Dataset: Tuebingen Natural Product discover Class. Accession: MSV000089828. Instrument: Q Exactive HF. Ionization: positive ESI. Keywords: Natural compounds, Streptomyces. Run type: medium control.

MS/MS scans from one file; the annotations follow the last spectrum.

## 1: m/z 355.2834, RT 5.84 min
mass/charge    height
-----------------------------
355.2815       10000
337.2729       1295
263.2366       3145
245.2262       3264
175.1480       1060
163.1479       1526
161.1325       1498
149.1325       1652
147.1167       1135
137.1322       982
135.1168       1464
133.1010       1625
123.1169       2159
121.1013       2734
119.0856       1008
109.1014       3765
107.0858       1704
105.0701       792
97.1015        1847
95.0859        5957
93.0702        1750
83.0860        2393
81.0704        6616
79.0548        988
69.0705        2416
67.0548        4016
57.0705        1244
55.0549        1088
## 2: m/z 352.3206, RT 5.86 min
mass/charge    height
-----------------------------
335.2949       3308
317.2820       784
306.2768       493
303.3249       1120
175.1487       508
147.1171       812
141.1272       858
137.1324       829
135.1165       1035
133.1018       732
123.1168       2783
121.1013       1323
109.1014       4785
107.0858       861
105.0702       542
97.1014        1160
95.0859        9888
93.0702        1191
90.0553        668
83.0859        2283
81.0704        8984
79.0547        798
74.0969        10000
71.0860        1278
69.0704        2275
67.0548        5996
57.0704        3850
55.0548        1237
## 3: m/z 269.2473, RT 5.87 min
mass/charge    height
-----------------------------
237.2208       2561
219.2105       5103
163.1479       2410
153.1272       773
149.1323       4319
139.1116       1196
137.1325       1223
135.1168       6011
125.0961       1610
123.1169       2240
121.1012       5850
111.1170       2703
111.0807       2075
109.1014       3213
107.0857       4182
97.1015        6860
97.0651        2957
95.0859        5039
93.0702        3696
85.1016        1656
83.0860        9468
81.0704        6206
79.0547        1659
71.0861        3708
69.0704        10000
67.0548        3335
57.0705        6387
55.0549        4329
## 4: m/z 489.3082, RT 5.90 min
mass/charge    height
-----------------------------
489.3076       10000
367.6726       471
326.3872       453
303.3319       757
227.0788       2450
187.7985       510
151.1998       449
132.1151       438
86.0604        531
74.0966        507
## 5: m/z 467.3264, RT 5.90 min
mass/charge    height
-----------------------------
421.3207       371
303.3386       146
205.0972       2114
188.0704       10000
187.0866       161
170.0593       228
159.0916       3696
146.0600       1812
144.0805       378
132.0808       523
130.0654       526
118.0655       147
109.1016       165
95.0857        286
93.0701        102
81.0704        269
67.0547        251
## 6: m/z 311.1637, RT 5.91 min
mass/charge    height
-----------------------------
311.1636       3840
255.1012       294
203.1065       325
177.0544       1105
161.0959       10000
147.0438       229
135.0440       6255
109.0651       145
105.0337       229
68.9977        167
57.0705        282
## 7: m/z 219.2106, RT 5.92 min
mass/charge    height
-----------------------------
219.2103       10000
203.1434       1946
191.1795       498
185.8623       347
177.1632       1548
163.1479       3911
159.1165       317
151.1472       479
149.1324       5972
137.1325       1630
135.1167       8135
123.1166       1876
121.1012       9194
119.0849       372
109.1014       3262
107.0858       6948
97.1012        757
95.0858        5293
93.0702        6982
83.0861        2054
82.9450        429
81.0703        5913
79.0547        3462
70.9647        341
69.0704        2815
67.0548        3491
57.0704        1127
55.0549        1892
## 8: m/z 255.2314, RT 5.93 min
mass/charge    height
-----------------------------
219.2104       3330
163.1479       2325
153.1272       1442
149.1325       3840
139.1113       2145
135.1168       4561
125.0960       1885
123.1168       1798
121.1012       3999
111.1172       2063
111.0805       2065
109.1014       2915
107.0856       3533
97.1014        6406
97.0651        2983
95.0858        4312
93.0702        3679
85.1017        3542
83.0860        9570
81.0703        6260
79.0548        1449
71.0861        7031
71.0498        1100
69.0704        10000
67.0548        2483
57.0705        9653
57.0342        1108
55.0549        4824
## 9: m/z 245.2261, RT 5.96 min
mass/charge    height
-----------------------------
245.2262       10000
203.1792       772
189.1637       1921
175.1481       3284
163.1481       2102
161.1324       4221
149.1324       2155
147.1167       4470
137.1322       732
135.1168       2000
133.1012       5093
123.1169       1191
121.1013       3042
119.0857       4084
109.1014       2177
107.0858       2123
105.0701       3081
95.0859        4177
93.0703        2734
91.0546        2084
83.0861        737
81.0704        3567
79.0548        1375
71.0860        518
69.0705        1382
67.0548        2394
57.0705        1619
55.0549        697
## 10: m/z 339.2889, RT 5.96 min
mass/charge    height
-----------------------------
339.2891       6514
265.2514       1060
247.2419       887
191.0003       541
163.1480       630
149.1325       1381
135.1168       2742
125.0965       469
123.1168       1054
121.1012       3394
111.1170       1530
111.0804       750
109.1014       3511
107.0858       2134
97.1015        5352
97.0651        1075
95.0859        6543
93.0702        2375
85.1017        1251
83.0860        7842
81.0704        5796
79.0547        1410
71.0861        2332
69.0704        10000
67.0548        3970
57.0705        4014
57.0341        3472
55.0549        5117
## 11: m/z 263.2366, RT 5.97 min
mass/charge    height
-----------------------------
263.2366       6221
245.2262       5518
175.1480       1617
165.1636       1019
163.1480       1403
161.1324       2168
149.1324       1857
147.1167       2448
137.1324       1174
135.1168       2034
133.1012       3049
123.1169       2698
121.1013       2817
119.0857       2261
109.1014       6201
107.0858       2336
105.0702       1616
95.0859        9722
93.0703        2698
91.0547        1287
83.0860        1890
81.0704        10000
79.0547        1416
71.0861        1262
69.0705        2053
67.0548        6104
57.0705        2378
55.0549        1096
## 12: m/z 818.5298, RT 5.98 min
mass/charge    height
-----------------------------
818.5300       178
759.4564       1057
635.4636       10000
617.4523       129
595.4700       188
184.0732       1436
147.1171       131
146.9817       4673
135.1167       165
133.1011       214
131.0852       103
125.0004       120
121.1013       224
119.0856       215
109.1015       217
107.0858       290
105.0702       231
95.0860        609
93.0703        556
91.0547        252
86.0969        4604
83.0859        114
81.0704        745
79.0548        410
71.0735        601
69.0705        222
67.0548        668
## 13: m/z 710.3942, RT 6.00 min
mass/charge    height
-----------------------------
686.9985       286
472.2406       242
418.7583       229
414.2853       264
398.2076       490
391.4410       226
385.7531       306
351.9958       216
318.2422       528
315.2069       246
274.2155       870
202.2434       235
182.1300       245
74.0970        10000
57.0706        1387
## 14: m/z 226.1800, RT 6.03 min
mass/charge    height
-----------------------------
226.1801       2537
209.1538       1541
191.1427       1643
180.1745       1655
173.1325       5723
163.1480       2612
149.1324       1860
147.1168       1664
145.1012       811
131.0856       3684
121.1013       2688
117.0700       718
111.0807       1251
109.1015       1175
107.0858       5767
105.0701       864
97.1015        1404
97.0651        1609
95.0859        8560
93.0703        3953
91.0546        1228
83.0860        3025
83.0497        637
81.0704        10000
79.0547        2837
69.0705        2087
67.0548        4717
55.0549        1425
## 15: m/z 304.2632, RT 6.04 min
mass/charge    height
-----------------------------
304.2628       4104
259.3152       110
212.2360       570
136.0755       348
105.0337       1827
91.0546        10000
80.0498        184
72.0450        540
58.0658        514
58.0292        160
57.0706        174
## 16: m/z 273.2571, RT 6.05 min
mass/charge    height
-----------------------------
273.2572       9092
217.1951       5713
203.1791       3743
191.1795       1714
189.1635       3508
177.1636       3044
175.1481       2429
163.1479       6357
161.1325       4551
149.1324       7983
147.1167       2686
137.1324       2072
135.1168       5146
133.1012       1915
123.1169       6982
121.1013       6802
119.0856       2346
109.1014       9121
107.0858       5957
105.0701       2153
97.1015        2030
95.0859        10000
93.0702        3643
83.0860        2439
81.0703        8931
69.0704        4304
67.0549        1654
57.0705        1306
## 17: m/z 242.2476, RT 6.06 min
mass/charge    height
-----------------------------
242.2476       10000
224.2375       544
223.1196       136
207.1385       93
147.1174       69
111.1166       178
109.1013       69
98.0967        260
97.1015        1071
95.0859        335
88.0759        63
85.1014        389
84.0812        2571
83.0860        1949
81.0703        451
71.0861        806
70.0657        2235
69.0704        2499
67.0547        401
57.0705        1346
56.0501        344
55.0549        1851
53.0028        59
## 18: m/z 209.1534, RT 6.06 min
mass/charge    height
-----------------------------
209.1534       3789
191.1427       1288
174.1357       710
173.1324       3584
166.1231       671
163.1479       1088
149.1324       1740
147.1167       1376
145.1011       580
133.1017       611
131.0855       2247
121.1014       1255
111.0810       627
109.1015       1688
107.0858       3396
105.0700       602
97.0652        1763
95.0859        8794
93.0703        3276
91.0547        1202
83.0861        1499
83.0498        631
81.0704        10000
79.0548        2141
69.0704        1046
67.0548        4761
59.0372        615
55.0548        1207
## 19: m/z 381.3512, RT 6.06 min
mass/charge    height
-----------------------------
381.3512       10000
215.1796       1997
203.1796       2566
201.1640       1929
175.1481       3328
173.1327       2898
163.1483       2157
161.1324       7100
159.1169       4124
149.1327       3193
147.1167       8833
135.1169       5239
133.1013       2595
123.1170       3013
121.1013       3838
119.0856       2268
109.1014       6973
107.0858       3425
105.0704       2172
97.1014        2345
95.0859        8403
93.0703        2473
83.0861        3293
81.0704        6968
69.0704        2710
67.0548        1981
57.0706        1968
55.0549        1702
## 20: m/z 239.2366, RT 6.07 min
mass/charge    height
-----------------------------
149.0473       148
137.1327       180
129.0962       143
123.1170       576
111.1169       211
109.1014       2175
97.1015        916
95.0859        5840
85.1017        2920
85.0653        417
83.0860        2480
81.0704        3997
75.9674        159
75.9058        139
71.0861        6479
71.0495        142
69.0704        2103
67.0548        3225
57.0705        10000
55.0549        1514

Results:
1 (355.2834): [M+H]+ of MG 18:2, C21H38O4; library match, given at the level the spectrum supports.
Fragment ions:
  355.2815 C21H39O4+ precursor
  263.2366 C18H31O+ loss of C3H8O3
  245.2262 C18H29+
  175.1480 C13H19+
  163.1479 C12H19+
  161.1325 C12H17+
  149.1325 C11H17+
  147.1167 C11H15+
  137.1322 C10H17+
  135.1168 C10H15+
  133.1010 C10H13+
  123.1169 C9H15+
  121.1013 C9H13+
  119.0856 C9H11+
  109.1014 C8H13+
  107.0858 C8H11+
  105.0701 C8H9+
  97.1015 C7H13+
  95.0859 C7H11+
  93.0702 C7H9+
  83.0860 C6H11+
  81.0704 C6H9+
  79.0548 C6H7+
2 (352.3206): Composition C22H42NO2+; not identified further. Likely class: Fatty Acyls.
Fragment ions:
  335.2949 C22H39O2+ loss of NH3
  175.1487 C13H19+
  147.1171 C11H15+
  141.1272 C9H17O+
  137.1324 C10H17+
  135.1165 C10H15+
  133.1018 C10H13+
  123.1168 C9H15+
  121.1013 C9H13+
  109.1014 C8H13+
  107.0858 C8H11+
  105.0702 C8H9+
  97.1014 C7H13+
  95.0859 C7H11+
  93.0702 C7H9+
  83.0859 C6H11+
  81.0704 C6H9+
  79.0547 C6H7+
  71.0860 C5H11+
  69.0704 C5H9+
  67.0548 C5H7+
  57.0704 C4H9+
  55.0548 C4H7+
3 (269.2473): Composition C17H33O2+; not identified further. Likely class: Fatty Acyls.
Fragment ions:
  237.2208 C16H29O+ loss of CH4O
  219.2105 C16H27+ loss of CH6O2
  153.1272 C10H17O+
  139.1116 C9H15O+
  137.1325 C10H17+
  135.1168 C10H15+
  125.0961 C8H13O+
  123.1169 C9H15+
  121.1012 C9H13+
  111.1170 C8H15+
  111.0807 C7H11O+
  109.1014 C8H13+
  107.0857 C8H11+
  97.1015 C7H13+
  97.0651 C6H9O+
  95.0859 C7H11+
  93.0702 C7H9+
  85.1016 C6H13+
  83.0860 C6H11+
  81.0704 C6H9+
  79.0547 C6H7+
  71.0861 C5H11+
  69.0704 C5H9+
  67.0548 C5H7+
  57.0705 C4H9+
  55.0549 C4H7+
Structure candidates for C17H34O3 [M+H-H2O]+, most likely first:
  methyl 7-hydroxyhexadecanoate, CCCCCCCCCC(O)CCCCCC(=O)OC (7%)
  methyl 10-hydroxyhexadecanoate, CCCCCCC(O)CCCCCCCCC(=O)OC (7%)
  methyl 8-hydroxyhexadecanoate, CCCCCCCCC(O)CCCCCCC(=O)OC (6%)
  methyl 6-hydroxyhexadecanoate, CCCCCCCCCCC(O)CCCCC(=O)OC (5%)
  methyl 9-hydroxyhexadecanoate, CCCCCCCC(O)CCCCCCCC(=O)OC (3%)
  something else (72%)
4 (489.3082): C29H42N2NaO3+; most likely C29H42N2O3 as [M+Na]+. No structure assigned. This ion alone may not settle the call.
Fragment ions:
  489.3076 C29H42N2NaO3+ precursor
  227.0788 C11H12N2NaO2+
  86.0604 C4H8NO+
  74.0966 C4H12N+
5 (467.3264): C29H43N2O3+; most likely C29H42N2O3 as [M+H]+. No structure assigned.
Fragment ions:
  205.0972 C11H13N2O2+
  188.0704 C11H10NO2+
  159.0916 C10H11N2+
  146.0600 C9H8NO+
  132.0808 C9H10N+
  130.0654 C9H8N+
6 (311.1637): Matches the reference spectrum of Avobenzone. Formula C20H22O3, ion [M+H]+, structure COc1ccc(C(=O)CC(=O)c2ccc(C(C)(C)C)cc2)cc1.
Fragment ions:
  311.1636 C20H23O3+ precursor
  255.1012 C16H15O3+ from *c1ccc(C(=O)CC(=O)c2ccc(OC)cc2)cc1
  203.1065 C13H15O2+ from *C(=O)CC(=O)c1ccc(C(C)(C)C)cc1
  177.0544 C10H9O3+ from *C(=O)CC(=O)c1ccc(OC)cc1
  161.0959 C11H13O+ from *C(=O)c1ccc(C(C)(C)C)cc1
  147.0438 C9H7O2+
  135.0440 C8H7O2+ methylenedioxybenzyl or methoxybenzoyl
  105.0337 C7H5O+ benzoyl
7 (219.2106): Composition C16H27+; not identified further.
Fragment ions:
  219.2103 C16H27+ precursor
  191.1795 C14H23+ loss of C2H4
  177.1632 C13H21+ loss of C3H6
  163.1479 C12H19+ loss of C4H8
  149.1324 C11H17+ loss of C5H10
  137.1325 C10H17+ loss of C6H10
  135.1167 C10H15+ loss of C6H12
  123.1166 C9H15+ loss of C7H12
  121.1012 C9H13+ loss of C7H14
  119.0849 C9H11+
  109.1014 C8H13+
  107.0858 C8H11+
  97.1012 C7H13+
  95.0858 C7H11+
  93.0702 C7H9+
  83.0861 C6H11+
  81.0703 C6H9+
  79.0547 C6H7+
  69.0704 C5H9+
  67.0548 C5H7+
  57.0704 C4H9+
  55.0549 C4H7+
8 (255.2314): Composition C16H31O2+; not identified further.
Fragment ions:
  219.2104 C16H27+ loss of 2 H2O
  153.1272 C10H17O+
  139.1113 C9H15O+
  135.1168 C10H15+
  125.0960 C8H13O+
  123.1168 C9H15+
  121.1012 C9H13+
  111.1172 C8H15+
  111.0805 C7H11O+
  109.1014 C8H13+
  107.0856 C8H11+
  97.1014 C7H13+
  97.0651 C6H9O+
  95.0858 C7H11+
  93.0702 C7H9+
  85.1017 C6H13+
  83.0860 C6H11+
  81.0703 C6H9+
  79.0548 C6H7+
  71.0861 C5H11+
  71.0498 C4H7O+
  69.0704 C5H9+
  67.0548 C5H7+
  57.0705 C4H9+
  57.0342 C3H5O+
  55.0549 C4H7+
9 (245.2261): Composition C18H29+; not identified further. Possibly an in-source product of 11.
Fragment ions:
  245.2262 C18H29+ precursor
  203.1792 C15H23+ loss of C3H6
  189.1637 C14H21+ loss of C4H8
  175.1481 C13H19+ loss of C5H10
  163.1481 C12H19+ loss of C6H10
  161.1324 C12H17+ loss of C6H12
  149.1324 C11H17+ loss of C7H12
  147.1167 C11H15+ loss of C7H14
  137.1322 C10H17+
  135.1168 C10H15+
  133.1012 C10H13+
  123.1169 C9H15+
  121.1013 C9H13+
  119.0857 C9H11+
  109.1014 C8H13+
  107.0858 C8H11+
  105.0701 C8H9+
  95.0859 C7H11+
  93.0703 C7H9+
  91.0546 C7H7+
  83.0861 C6H11+
  81.0704 C6H9+
  79.0548 C6H7+
  71.0860 C5H11+
  69.0705 C5H9+
  67.0548 C5H7+
  57.0705 C4H9+
  55.0549 C4H7+
10 (339.2889): Composition C21H39O3+; not identified further.
Fragment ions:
  339.2891 C21H39O3+ precursor
  247.2419 C18H31+ loss of C3H8O3
  163.1480 C12H19+
  149.1325 C11H17+
  135.1168 C10H15+
  125.0965 C8H13O+
  123.1168 C9H15+
  121.1012 C9H13+
  111.1170 C8H15+
  111.0804 C7H11O+
  109.1014 C8H13+
  107.0858 C8H11+
  97.1015 C7H13+
  97.0651 C6H9O+
  95.0859 C7H11+
  93.0702 C7H9+
  85.1017 C6H13+
  83.0860 C6H11+
  81.0704 C6H9+
  79.0547 C6H7+
  71.0861 C5H11+
  69.0704 C5H9+
  67.0548 C5H7+
  57.0705 C4H9+
  57.0341 C3H5O+
  55.0549 C4H7+
11 (263.2366): Composition C18H31O+; not identified further. Likely class: Fatty Acyls.
Fragment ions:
  263.2366 C18H31O+ precursor
  245.2262 C18H29+ loss of H2O
  175.1480 C13H19+ loss of C5H12O
  165.1636 C12H21+ loss of C6H10O
  163.1480 C12H19+
  161.1324 C12H17+
  149.1324 C11H17+
  147.1167 C11H15+
  137.1324 C10H17+
  135.1168 C10H15+
  133.1012 C10H13+
  123.1169 C9H15+
  121.1013 C9H13+
  119.0857 C9H11+
  109.1014 C8H13+
  107.0858 C8H11+
  105.0702 C8H9+
  95.0859 C7H11+
  93.0703 C7H9+
  91.0547 C7H7+
  83.0860 C6H11+
  81.0704 C6H9+
  79.0547 C6H7+
  71.0861 C5H11+
  69.0705 C5H9+
  67.0548 C5H7+
  57.0705 C4H9+
  55.0549 C4H7+
12 (818.5298): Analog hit: PC 36:4 | [M+Na]+ | delta +13.9793 | +O -H2. Ion C44H78NNaO9P+, neutral C44H78NO9P. The link is tentative.
Fragment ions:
  818.5300 C44H78NNaO9P+ precursor
  759.4564 C41H69NaO9P+ loss of C3H9N
  635.4636 C32H69NaO8P+
  146.9817 C2H5NaO4P+
  135.1167 C10H15+
  133.1011 C10H13+
  131.0852 C10H11+
  121.1013 C9H13+
  119.0856 C9H11+
  109.1015 C8H13+
  107.0858 C8H11+
  105.0702 C8H9+
  95.0860 C7H11+
  93.0703 C7H9+
  91.0547 C7H7+
  86.0969 C5H12N+
  83.0859 C6H11+
  81.0704 C6H9+
  79.0548 C6H7+
13 (710.3942): Unknown.
14 (226.1800): Composition C13H24NO2+; not identified further.
Fragment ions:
  226.1801 C13H24NO2+ precursor
  209.1538 C13H21O2+ loss of NH3
  191.1427 C13H19O+ loss of H2O + NH3
  180.1745 C12H22N+ loss of CH2O2
  173.1325 C13H17+ loss of 2 H2O + NH3
  163.1480 C12H19+ loss of CH5NO2
  149.1324 C11H17+ loss of C2H7NO2
  147.1168 C11H15+ loss of C2H9NO2
  145.1012 C11H13+ loss of C2H11NO2
  131.0856 C10H11+ loss of C3H13NO2
  121.1013 C9H13+
  117.0700 C9H9+
  111.0807 C7H11O+
  109.1015 C8H13+
  107.0858 C8H11+
  105.0701 C8H9+
  97.1015 C7H13+
  97.0651 C6H9O+
  95.0859 C7H11+
  93.0703 C7H9+
  91.0546 C7H7+
  83.0860 C6H11+
  83.0497 C5H7O+
  81.0704 C6H9+
  79.0547 C6H7+
  69.0705 C5H9+
  67.0548 C5H7+
  55.0549 C4H7+
15 (304.2632): Best ion formula, uncertain: C20H34NO+. This ion alone may not settle the call.
Fragment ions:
  304.2628 C20H34NO+ precursor
  105.0337 C7H5O+
  91.0546 C7H7+
  72.0450 C3H6NO+
  58.0658 C3H8N+
16 (273.2571): Composition C20H33+; not identified further.
Fragment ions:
  273.2572 C20H33+ precursor
  217.1951 C16H25+ loss of C4H8
  203.1791 C15H23+ loss of C5H10
  191.1795 C14H23+ loss of C6H10
  189.1635 C14H21+ loss of C6H12
  177.1636 C13H21+ loss of C7H12
  175.1481 C13H19+ loss of C7H14
  163.1479 C12H19+
  161.1325 C12H17+
  149.1324 C11H17+
  147.1167 C11H15+
  137.1324 C10H17+
  135.1168 C10H15+
  133.1012 C10H13+
  123.1169 C9H15+
  121.1013 C9H13+
  119.0856 C9H11+
  109.1014 C8H13+
  107.0858 C8H11+
  105.0701 C8H9+
  97.1015 C7H13+
  95.0859 C7H11+
  93.0702 C7H9+
  83.0860 C6H11+
  81.0703 C6H9+
  69.0704 C5H9+
  67.0549 C5H7+
  57.0705 C4H9+
17 (242.2476): C15H32NO+; most likely C15H31NO as [M+H]+. No structure assigned.
Fragment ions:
  242.2476 C15H32NO+ precursor
  224.2375 C15H30N+ loss of H2O
  111.1166 C8H15+
  98.0967 C6H12N+
  97.1015 C7H13+
  95.0859 C7H11+
  85.1014 C6H13+
  84.0812 C5H10N+
  83.0860 C6H11+
  81.0703 C6H9+
  71.0861 C5H11+
  70.0657 C4H8N+
  69.0704 C5H9+
  67.0547 C5H7+
  57.0705 C4H9+
  56.0501 C3H6N+
  55.0549 C4H7+
18 (209.1534): Composition C13H21O2+; not identified further. Co-elutes with 14, which gives this ion as a fragment: possibly formed in the source.
Fragment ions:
  209.1534 C13H21O2+ precursor
  191.1427 C13H19O+ loss of H2O
  173.1324 C13H17+ loss of 2 H2O
  163.1479 C12H19+ loss of CH2O2
  149.1324 C11H17+ loss of C2H4O2
  147.1167 C11H15+ loss of C2H6O2
  145.1011 C11H13+ loss of C2H8O2
  133.1017 C10H13+ loss of C3H8O2
  131.0855 C10H11+ loss of C3H10O2
  121.1014 C9H13+ loss of C4H8O2
  111.0810 C7H11O+ loss of C6H10O
  109.1015 C8H13+
  107.0858 C8H11+
  105.0700 C8H9+
  97.0652 C6H9O+
  95.0859 C7H11+
  93.0703 C7H9+
  91.0547 C7H7+
  83.0861 C6H11+
  83.0498 C5H7O+
  81.0704 C6H9+
  79.0548 C6H7+
  69.0704 C5H9+
  67.0548 C5H7+
  55.0548 C4H7+
19 (381.3512): Composition C28H45+; not identified further.
Fragment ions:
  381.3512 C28H45+ precursor
  215.1796 C16H23+
  203.1796 C15H23+
  201.1640 C15H21+
  175.1481 C13H19+
  173.1327 C13H17+
  163.1483 C12H19+
  161.1324 C12H17+
  159.1169 C12H15+
  149.1327 C11H17+
  147.1167 C11H15+
  135.1169 C10H15+
  133.1013 C10H13+
  123.1170 C9H15+
  121.1013 C9H13+
  119.0856 C9H11+
  109.1014 C8H13+
  107.0858 C8H11+
  105.0704 C8H9+
  97.1014 C7H13+
  95.0859 C7H11+
  93.0703 C7H9+
  83.0861 C6H11+
  81.0704 C6H9+
  69.0704 C5H9+
  67.0548 C5H7+
  57.0706 C4H9+
  55.0549 C4H7+
20 (239.2366): Composition C16H31O+; not identified further.
Fragment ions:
  123.1170 C9H15+
  109.1014 C8H13+
  97.1015 C7H13+
  95.0859 C7H11+
  85.1017 C6H13+
  85.0653 C5H9O+
  83.0860 C6H11+
  81.0704 C6H9+
  71.0861 C5H11+
  69.0704 C5H9+
  67.0548 C5H7+
  57.0705 C4H9+
  55.0549 C4H7+
